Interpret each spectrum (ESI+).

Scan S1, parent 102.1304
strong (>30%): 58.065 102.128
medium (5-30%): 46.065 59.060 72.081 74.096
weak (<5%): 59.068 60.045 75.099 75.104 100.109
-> Ion C6H16N+, likely [M+H]+ of C6H15N; structure open. Class: Organonitrogen compounds. Estimated probability 0.90. Retention 726 s.
Peak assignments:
102.128 = C6H16N+ precursor
74.096 = C4H12N+ loss of C2H4
72.081 = C4H10N+ loss of C2H6
58.065 = C3H8N+ loss of C3H8
46.065 = C2H8N+ loss of C4H8
Ranked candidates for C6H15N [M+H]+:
Triethylamine, CCN(CC)CC (36%)
hexylamine, CCCCCCN (27%)
other (37%)

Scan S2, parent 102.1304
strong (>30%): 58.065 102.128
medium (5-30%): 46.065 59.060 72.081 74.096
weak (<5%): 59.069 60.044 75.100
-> Ion C6H16N+, likely [M+H]+ of C6H15N; structure open. Class: Organonitrogen compounds. Estimated probability 0.90. Retention 728 s.
Peak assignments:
102.128 = C6H16N+ precursor
74.096 = C4H12N+ loss of C2H4
72.081 = C4H10N+ loss of C2H6
58.065 = C3H8N+ loss of C3H8
46.065 = C2H8N+ loss of C4H8
Ranked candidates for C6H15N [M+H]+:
Triethylamine, CCN(CC)CC (36%)
hexylamine, CCCCCCN (27%)
other (37%)

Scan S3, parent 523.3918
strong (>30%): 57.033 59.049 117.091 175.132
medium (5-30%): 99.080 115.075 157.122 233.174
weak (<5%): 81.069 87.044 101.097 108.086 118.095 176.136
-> Composition C27H55O9+; not identified further. Another ion of the same compound would help confirm this. Estimated probability 0.91. Retention 642 s.
Peak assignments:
233.174 = C12H25O4+
175.132 = C9H19O3+
157.122 = C9H17O2+
117.091 = C6H13O2+
115.075 = C6H11O2+
101.097 = C6H13O+
99.080 = C6H11O+
59.049 = C3H7O+
57.033 = C3H5O+

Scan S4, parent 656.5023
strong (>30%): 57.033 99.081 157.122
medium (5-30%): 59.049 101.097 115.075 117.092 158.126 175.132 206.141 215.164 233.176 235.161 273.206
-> Ion C33H70NO11+, likely [M+NH4]+ of C33H66O11; structure open. Class: Organooxygen compounds. Estimated probability 0.93. Retention 669 s.
Peak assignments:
273.206 = C15H29O4+
233.176 = C12H25O4+
215.164 = C12H23O3+
175.132 = C9H19O3+
157.122 = C9H17O2+
115.075 = C6H11O2+
101.097 = C6H13O+
99.081 = C6H11O+
59.049 = C3H7O+
57.033 = C3H5O+
Ranked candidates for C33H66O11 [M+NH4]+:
C=CCOC(C)COC(C)COC(C)COC(C)COC(C)COC(C)COC(C)COC(C)COC(C)COC(C)CO (in silico) (9%)
C=CCOCC(C)OCC(C)OCC(C)OCC(C)OCC(C)OCC(C)OCC(C)OCC(C)OCC(C)OCC(C)O (in silico) (8%)
C=CCOCCCOCCCOCCCOCCCOCCCOCCCOCCCOCCCOCCCOCC(C)O (4%)
CCC(C)(C)C(=O)OCC(C)OCC(C)OCC(C)OCC(C)OCC(C)OCC(C)OCC(C)OCC(C)OCC(C)O (3%)
other (76%)

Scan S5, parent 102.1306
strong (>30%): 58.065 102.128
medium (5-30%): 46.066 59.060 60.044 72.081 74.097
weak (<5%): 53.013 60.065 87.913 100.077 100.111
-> Ion C6H16N+, likely [M+H]+ of C6H15N; structure open. Class: Organonitrogen compounds. Estimated probability 0.91. Retention 722 s.
Peak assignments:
102.128 = C6H16N+ precursor
74.097 = C4H12N+ loss of C2H4
72.081 = C4H10N+ loss of C2H6
58.065 = C3H8N+ loss of C3H8
46.066 = C2H8N+ loss of C4H8
Ranked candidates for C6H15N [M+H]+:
Triethylamine, CCN(CC)CC (36%)
hexylamine, CCCCCCN (27%)
other (37%)

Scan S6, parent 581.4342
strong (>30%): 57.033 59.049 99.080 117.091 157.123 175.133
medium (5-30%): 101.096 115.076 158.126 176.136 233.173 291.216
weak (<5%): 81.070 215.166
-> Composition C30H61O10+; not identified further. Class: Organooxygen compounds. Estimated probability 0.96. Retention 656 s.
Peak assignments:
291.216 = C15H31O5+
233.173 = C12H25O4+
175.133 = C9H19O3+
157.123 = C9H17O2+
117.091 = C6H13O2+
115.076 = C6H11O2+
101.096 = C6H13O+
99.080 = C6H11O+
81.070 = C6H9+
59.049 = C3H7O+
57.033 = C3H5O+

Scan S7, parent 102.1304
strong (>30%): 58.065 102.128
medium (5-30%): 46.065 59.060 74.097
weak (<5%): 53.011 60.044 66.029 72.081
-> Ion C6H16N+, likely [M+H]+ of C6H15N; structure open. Class: Organonitrogen compounds. Estimated probability 0.91. Retention 716 s.
Peak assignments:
102.128 = C6H16N+ precursor
74.097 = C4H12N+ loss of C2H4
72.081 = C4H10N+ loss of C2H6
58.065 = C3H8N+ loss of C3H8
46.065 = C2H8N+ loss of C4H8
Ranked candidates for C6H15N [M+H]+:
Triethylamine, CCN(CC)CC (36%)
hexylamine, CCCCCCN (27%)
other (37%)

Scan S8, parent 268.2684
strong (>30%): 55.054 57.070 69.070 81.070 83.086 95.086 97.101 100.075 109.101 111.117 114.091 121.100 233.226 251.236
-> Composition C17H34NO+; not identified further. Class: Fatty Acyls. Estimated probability 1.00. Retention 619 s.
Peak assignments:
251.236 = C17H31O+ loss of NH3
233.226 = C17H29+ loss of H2O + NH3
121.100 = C9H13+
114.091 = C6H12NO+
111.117 = C8H15+
109.101 = C8H13+
100.075 = C5H10NO+
97.101 = C7H13+
95.086 = C7H11+
83.086 = C6H11+
81.070 = C6H9+
69.070 = C5H9+
57.070 = C4H9+
55.054 = C4H7+

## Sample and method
Source: Salinispora arenicola
Acquired on: QToF Bruker Impact 2
Setting: solid culture
Medium: A1 solid agar medium
Strain: SH-78
Time: 14 days
Material: culture extract
Extract: ethyl acetate
Dataset: Salinispora Arenicola Culture Solide 14 jours Acetate
